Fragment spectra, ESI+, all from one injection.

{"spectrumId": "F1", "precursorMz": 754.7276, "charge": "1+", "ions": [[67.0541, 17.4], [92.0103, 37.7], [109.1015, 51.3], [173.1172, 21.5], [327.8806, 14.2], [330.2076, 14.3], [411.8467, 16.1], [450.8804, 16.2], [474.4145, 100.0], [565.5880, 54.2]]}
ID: Ion formula C47H96NO5+; adduct and structure open. It comes off at 21.7 min. Energy setting: 30.
Annotated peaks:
- 67.0541 = C5H7+
- 109.1015 = C8H13+
- 173.1172 = C9H17O3+
- 474.4145 = C27H56NO5+

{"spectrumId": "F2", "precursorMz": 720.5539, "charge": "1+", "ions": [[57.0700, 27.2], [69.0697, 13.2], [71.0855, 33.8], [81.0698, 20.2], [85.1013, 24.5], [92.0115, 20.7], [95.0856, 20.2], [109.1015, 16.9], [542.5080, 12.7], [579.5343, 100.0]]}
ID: Fragments are those of a phosphatidylethanolamine. Mass fits PE 34:0, C39H78NO8P, as [M+H]+. It comes off at 21.0 min. Energy setting: 30.
Annotated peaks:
- 57.0700 = C4H9+
- 69.0697 = C5H9+
- 71.0855 = C5H11+
- 81.0698 = C6H9+
- 85.1013 = C6H13+
- 95.0856 = C7H11+
- 109.1015 = C8H13+
- 579.5343 = C37H71O4+

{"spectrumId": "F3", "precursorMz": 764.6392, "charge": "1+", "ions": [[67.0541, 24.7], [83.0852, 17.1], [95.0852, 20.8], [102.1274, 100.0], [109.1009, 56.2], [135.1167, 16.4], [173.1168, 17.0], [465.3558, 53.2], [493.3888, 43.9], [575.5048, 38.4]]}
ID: Ion formula C46H86NO7+; adduct and structure open. It comes off at 21.4 min. Energy setting: 30.
Annotated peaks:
- 67.0541 = C5H7+
- 83.0852 = C6H11+
- 95.0852 = C7H11+
- 109.1009 = C8H13+
- 135.1167 = C10H15+
- 173.1168 = C9H17O3+
- 465.3558 = C28H49O5+
- 493.3888 = C30H53O5+

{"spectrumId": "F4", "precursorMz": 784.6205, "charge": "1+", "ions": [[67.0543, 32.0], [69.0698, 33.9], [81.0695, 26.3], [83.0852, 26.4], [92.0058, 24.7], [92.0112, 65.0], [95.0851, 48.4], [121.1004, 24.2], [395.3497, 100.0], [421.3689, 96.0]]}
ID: Ion C45H87NO7P+, likely [M+H-H2O]+ of C45H88NO8P; structure open. It comes off at 22.0 min. Energy setting: 30.
Annotated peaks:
- 67.0543 = C5H7+
- 69.0698 = C5H9+
- 81.0695 = C6H9+
- 83.0852 = C6H11+
- 95.0851 = C7H11+
- 121.1004 = C9H13+
- 395.3497 = C25H47O3+
- 421.3689 = C30H47N+•

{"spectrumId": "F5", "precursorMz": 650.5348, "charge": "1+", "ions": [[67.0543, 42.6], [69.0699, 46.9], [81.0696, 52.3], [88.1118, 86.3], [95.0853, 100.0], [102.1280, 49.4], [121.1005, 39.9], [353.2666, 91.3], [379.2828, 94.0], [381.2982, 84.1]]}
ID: Ion formula C39H72NO6+; adduct and structure open. Likely class: Glycerolipids. It comes off at 20.7 min. Energy setting: 30.
Annotated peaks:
- 67.0543 = C5H7+
- 69.0699 = C5H9+
- 81.0696 = C6H9+
- 95.0853 = C7H11+
- 121.1005 = C9H13+
- 353.2666 = C21H37O4+
- 379.2828 = C23H39O4+
- 381.2982 = C23H41O4+

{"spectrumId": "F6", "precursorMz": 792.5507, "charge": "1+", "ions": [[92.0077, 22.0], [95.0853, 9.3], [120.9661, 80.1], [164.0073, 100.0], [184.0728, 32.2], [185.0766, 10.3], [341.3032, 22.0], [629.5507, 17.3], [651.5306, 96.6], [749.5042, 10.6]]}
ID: Ion formula C43H80NNaO8P+; adduct and structure open. It comes off at 20.9 min. Energy setting: 30.
Annotated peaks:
- 95.0853 = C7H11+
- 164.0073 = C2H8NNaO4P+
- 341.3032 = C21H41O3+
- 629.5507 = C41H73O4+

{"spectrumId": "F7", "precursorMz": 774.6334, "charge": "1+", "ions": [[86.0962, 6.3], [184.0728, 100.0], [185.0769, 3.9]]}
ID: Lipid: PC O-36:1 (C44H88NO7P, [M+H]+). It comes off at 21.3 min. Energy setting: 30.
Annotated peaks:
- 86.0962 = C5H12N+
- 184.0728 = C5H15NO4P+

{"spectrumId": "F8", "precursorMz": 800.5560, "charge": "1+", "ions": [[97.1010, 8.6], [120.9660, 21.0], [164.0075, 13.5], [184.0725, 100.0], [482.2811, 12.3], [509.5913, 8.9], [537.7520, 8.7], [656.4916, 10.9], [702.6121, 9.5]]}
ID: Ion formula C45H80NNaO7P+; adduct and structure open. Another ion of the same compound would help confirm this. It comes off at 20.8 min. Energy setting: 30.
Annotated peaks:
- 97.1010 = C7H13+
- 164.0075 = C2H8NNaO4P+

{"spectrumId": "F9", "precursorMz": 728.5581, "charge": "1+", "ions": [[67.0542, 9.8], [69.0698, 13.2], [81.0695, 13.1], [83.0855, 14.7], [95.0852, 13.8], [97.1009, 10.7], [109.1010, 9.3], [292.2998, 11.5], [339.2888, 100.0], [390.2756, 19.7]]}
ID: Ion formula C41H79NO7P+; adduct and structure open. It comes off at 20.7 min. Energy setting: 30.
Annotated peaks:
- 67.0542 = C5H7+
- 69.0698 = C5H9+
- 81.0695 = C6H9+
- 83.0855 = C6H11+
- 95.0852 = C7H11+
- 97.1009 = C7H13+
- 109.1010 = C8H13+
- 292.2998 = C20H38N+
- 339.2888 = C21H39O3+
- 390.2756 = C20H41NO4P+

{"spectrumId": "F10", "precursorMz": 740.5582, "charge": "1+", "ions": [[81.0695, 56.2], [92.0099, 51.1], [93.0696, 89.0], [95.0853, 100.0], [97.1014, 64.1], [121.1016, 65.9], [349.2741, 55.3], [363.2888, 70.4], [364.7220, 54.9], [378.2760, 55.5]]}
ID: Ion formula C42H79NO7P+; adduct and structure open. Likely class: Glycerophospholipids. It comes off at 20.9 min. Energy setting: 30.
Annotated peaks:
- 81.0695 = C6H9+
- 93.0696 = C7H9+
- 95.0853 = C7H11+
- 97.1014 = C7H13+
- 121.1016 = C9H13+
- 363.2888 = C23H39O3+
- 378.2760 = C19H41NO4P+

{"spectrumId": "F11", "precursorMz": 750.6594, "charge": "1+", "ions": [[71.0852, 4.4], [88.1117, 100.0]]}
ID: Tentative composition C46H88NO6+. It comes off at 21.9 min. Energy setting: 30.
Annotated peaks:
- 71.0852 = C5H11+

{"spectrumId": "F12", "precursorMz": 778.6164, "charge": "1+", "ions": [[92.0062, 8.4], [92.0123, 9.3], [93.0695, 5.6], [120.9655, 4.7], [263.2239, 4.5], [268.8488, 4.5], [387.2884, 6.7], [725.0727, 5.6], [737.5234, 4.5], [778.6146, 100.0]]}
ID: [M+Na]+ of HexCer 38:1;O2, C44H85NO8. Another ion of the same compound would help confirm this. It comes off at 21.1 min. Energy setting: 30.
Annotated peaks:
- 93.0695 = C7H9+
- 263.2239 = C17H29NO+•
- 387.2884 = C25H39O3+
- 778.6146 = C44H85NNaO8+ precursor

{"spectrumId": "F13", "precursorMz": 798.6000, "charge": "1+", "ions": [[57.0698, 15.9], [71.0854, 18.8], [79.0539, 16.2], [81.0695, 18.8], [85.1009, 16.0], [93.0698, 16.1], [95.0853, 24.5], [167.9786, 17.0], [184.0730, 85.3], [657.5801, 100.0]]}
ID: Ion formula C45H85NO8P+; adduct and structure open. It comes off at 21.3 min. Energy setting: 30.
Annotated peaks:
- 57.0698 = C4H9+
- 71.0854 = C5H11+
- 79.0539 = C6H7+
- 81.0695 = C6H9+
- 85.1009 = C6H13+
- 93.0698 = C7H9+
- 95.0853 = C7H11+
- 184.0730 = C5H15NO4P+
- 657.5801 = C43H77O4+

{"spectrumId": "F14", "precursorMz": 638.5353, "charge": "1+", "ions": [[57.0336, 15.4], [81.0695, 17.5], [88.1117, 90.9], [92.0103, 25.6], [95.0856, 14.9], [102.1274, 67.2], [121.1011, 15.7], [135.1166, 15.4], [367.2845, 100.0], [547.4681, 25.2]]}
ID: Ion formula C38H72NO6+; adduct and structure open. It comes off at 20.9 min. Energy setting: 30.
Annotated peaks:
- 57.0336 = C3H5O+
- 81.0695 = C6H9+
- 95.0856 = C7H11+
- 121.1011 = C9H13+
- 135.1166 = C10H15+
- 367.2845 = C22H39O4+

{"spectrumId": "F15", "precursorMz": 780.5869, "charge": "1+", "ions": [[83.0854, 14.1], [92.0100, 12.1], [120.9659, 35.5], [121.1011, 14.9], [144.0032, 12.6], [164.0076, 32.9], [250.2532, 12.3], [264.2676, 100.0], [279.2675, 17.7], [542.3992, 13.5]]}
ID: [M+Na]+ of PE O-38:2, C43H84NO7P. Another ion of the same compound would help confirm this. It comes off at 22.1 min. Energy setting: 30.
Annotated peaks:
- 83.0854 = C6H11+
- 92.0100 = C3H3NNaO+
- 121.1011 = C9H13+
- 164.0076 = C2H8NNaO4P+
- 250.2532 = C17H32N+
- 264.2676 = C18H34N+
- 279.2675 = C19H35O+

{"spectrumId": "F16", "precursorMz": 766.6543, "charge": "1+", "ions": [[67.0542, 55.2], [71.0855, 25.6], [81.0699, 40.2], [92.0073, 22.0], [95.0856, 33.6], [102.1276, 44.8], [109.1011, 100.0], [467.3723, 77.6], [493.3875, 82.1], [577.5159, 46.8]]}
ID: Ion formula C46H88NO7+; adduct and structure open. It comes off at 22.0 min. Energy setting: 30.
Annotated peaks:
- 67.0542 = C5H7+
- 71.0855 = C5H11+
- 81.0699 = C6H9+
- 95.0856 = C7H11+
- 109.1011 = C8H13+
- 467.3723 = C28H51O5+
- 493.3875 = C30H53O5+
- 577.5159 = C37H69O4+

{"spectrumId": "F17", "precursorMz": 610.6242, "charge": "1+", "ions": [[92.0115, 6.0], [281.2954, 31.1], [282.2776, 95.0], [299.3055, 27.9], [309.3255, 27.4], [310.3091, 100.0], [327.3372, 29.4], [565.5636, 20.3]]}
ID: Formula only (level 4): C38H79N3O2, [M+H]+. It comes off at 21.4 min. Energy setting: 30.
Annotated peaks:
- 281.2954 = C18H37N2+
- 282.2776 = C18H36NO+
- 299.3055 = C18H39N2O+
- 309.3255 = C20H41N2+
- 310.3091 = C20H40NO+
- 327.3372 = C20H43N2O+
- 565.5636 = C36H73N2O2+

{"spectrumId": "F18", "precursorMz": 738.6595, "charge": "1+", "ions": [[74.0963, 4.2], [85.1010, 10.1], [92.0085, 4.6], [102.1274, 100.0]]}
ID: Level 4: C45H88NO6+. It comes off at 22.0 min. Energy setting: 30.
Annotated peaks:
- 85.1010 = C6H13+

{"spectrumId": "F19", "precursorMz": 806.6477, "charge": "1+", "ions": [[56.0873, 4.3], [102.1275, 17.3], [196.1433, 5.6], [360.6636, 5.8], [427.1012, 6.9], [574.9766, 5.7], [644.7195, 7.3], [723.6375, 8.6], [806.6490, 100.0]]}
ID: [M+Na]+ of HexCer 40:1;O2, C46H89NO8. Another ion of the same compound would help confirm this. It comes off at 21.8 min. Energy setting: 30.
Annotated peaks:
- 102.1275 = C6H16N+
- 806.6490 = C46H89NNaO8+ precursor

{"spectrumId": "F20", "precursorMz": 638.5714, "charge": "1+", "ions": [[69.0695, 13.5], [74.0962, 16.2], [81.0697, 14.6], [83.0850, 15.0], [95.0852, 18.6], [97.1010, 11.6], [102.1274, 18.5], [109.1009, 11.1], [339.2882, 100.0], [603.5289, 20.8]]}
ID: Ion formula C39H76NO5+; adduct and structure open. Likely class: Glycerolipids. It comes off at 21.5 min. Energy setting: 30.
Annotated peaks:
- 69.0695 = C5H9+
- 81.0697 = C6H9+
- 83.0850 = C6H11+
- 95.0852 = C7H11+
- 97.1010 = C7H13+
- 109.1009 = C8H13+
- 339.2882 = C21H39O3+

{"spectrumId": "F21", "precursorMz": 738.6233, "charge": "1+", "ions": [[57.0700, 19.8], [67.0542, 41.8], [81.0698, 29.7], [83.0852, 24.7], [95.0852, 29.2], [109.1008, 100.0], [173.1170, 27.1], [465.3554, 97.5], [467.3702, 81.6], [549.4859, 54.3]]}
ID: Ion formula C44H84NO7+; adduct and structure open. Likely class: Glycerolipids. It comes off at 21.3 min. Energy setting: 30.
Annotated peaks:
- 57.0700 = C4H9+
- 67.0542 = C5H7+
- 81.0698 = C6H9+
- 83.0852 = C6H11+
- 95.0852 = C7H11+
- 109.1008 = C8H13+
- 173.1170 = C9H17O3+
- 465.3554 = C28H49O5+
- 467.3702 = C28H51O5+
- 549.4859 = C35H65O4+

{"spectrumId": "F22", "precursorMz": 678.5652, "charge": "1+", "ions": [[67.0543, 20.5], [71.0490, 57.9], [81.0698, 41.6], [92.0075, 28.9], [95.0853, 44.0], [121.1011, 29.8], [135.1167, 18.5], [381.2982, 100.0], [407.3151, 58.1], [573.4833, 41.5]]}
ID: Ion C41H76NO6+, likely [M+NH4]+ of C41H72O6; structure open. It comes off at 21.4 min. Energy setting: 30.
Annotated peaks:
- 67.0543 = C5H7+
- 71.0490 = C4H7O+
- 81.0698 = C6H9+
- 95.0853 = C7H11+
- 121.1011 = C9H13+
- 135.1167 = C10H15+
- 381.2982 = C23H41O4+
- 407.3151 = C25H43O4+

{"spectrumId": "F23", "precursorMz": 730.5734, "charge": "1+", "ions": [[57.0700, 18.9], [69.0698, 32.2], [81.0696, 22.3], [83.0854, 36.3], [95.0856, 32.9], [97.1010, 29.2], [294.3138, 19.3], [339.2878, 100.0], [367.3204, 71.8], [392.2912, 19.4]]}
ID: Ion formula C41H81NO7P+; adduct and structure open. Likely class: Glycerophospholipids. It comes off at 21.4 min. Energy setting: 30.
Annotated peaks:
- 57.0700 = C4H9+
- 69.0698 = C5H9+
- 81.0696 = C6H9+
- 83.0854 = C6H11+
- 95.0856 = C7H11+
- 97.1010 = C7H13+
- 294.3138 = C20H40N+
- 339.2878 = C21H39O3+
- 367.3204 = C23H43O3+
- 392.2912 = C20H43NO4P+

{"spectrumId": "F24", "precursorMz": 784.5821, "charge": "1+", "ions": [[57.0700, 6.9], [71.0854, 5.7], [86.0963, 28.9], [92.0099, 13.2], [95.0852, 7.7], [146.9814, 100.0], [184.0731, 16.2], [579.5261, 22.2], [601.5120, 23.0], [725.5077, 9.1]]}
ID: Tentative: PC 34:0 (C42H84NO8P, [M+Na]+). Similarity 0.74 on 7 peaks. It comes off at 20.7 min. Energy setting: 30.
Annotated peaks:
- 71.0854 = C5H11+
- 86.0963 = C5H12N+
- 95.0852 = C7H11+
- 146.9814 = C2H5NaO4P+

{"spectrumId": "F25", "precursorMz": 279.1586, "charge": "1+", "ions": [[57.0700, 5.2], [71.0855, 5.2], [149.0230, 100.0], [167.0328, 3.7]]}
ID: Ion formula C16H23O4+; adduct and structure open. It comes off at 20.9 min. Energy setting: 30.
Annotated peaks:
- 57.0700 = C4H9+
- 71.0855 = C5H11+
- 149.0230 = C8H5O3+

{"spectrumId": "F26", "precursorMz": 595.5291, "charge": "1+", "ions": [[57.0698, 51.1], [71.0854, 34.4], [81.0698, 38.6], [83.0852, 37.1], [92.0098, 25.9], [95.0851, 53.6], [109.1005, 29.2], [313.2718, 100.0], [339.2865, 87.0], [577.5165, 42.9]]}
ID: Tentative composition C37H71O5+. It comes off at 21.6 min. Energy setting: 30.
Annotated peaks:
- 57.0698 = C4H9+
- 71.0854 = C5H11+
- 81.0698 = C6H9+
- 83.0852 = C6H11+
- 95.0851 = C7H11+
- 109.1005 = C8H13+
- 313.2718 = C19H37O3+
- 577.5165 = C37H69O4+

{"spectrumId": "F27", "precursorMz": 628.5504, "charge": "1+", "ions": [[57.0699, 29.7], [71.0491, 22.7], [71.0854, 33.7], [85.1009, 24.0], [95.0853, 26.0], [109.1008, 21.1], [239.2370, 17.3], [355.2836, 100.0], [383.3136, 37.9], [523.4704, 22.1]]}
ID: Ion C37H74NO6+, likely [M+NH4]+ of C37H70O6; structure open. Likely class: Glycerolipids. It comes off at 22.0 min. Energy setting: 30.
Annotated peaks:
- 57.0699 = C4H9+
- 71.0491 = C4H7O+
- 71.0854 = C5H11+
- 85.1009 = C6H13+
- 95.0853 = C7H11+
- 109.1008 = C8H13+
- 239.2370 = C16H31O+
- 355.2836 = C21H39O4+
- 383.3136 = C23H43O4+
- 523.4704 = C33H63O4+

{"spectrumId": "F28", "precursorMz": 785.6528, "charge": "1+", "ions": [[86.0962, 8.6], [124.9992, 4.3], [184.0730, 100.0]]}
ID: [M+H]+ of SM 40:2;O2, C45H89N2O6P. It comes off at 21.0 min. Energy setting: 30.
Annotated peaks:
- 86.0962 = C5H12N+
- 124.9992 = C2H6O4P+
- 184.0730 = C5H15NO4P+

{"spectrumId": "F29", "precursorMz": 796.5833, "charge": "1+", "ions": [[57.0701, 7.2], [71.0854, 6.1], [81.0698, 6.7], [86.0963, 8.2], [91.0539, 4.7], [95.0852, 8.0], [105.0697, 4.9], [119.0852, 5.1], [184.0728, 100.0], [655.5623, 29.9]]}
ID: Ion formula C45H83NO8P+; adduct and structure open. It comes off at 20.8 min. Energy setting: 30.
Annotated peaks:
- 57.0701 = C4H9+
- 71.0854 = C5H11+
- 81.0698 = C6H9+
- 86.0963 = C5H12N+
- 91.0539 = C7H7+
- 95.0852 = C7H11+
- 105.0697 = C8H9+
- 119.0852 = C9H11+
- 184.0728 = C5H15NO4P+
- 655.5623 = C43H75O4+

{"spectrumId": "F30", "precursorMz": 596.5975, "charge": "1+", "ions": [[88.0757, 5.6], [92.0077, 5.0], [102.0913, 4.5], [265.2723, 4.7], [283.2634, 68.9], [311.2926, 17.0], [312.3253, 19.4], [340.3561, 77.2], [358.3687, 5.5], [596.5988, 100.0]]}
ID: Ion formula C38H78NO3+; adduct and structure open. It comes off at 21.8 min. Energy setting: 30.
Annotated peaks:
- 283.2634 = C18H35O2+
- 311.2926 = C20H39O2+
- 312.3253 = C20H42NO+
- 340.3561 = C22H46NO+
- 596.5988 = C38H78NO3+ precursor

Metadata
Sample origin: Mus musculus
Mass spectrometer: Thermo Q Exactive Orbitrap
Sample: treatment: iso-FA 16:0[D7] tracer; dose: 100 uM; time: 96 h; material: differentiated adipocytes (cultured cells); cobalamin: 500 nM; genotype: Bckdha knockout; strain: 3T3-L1
Project: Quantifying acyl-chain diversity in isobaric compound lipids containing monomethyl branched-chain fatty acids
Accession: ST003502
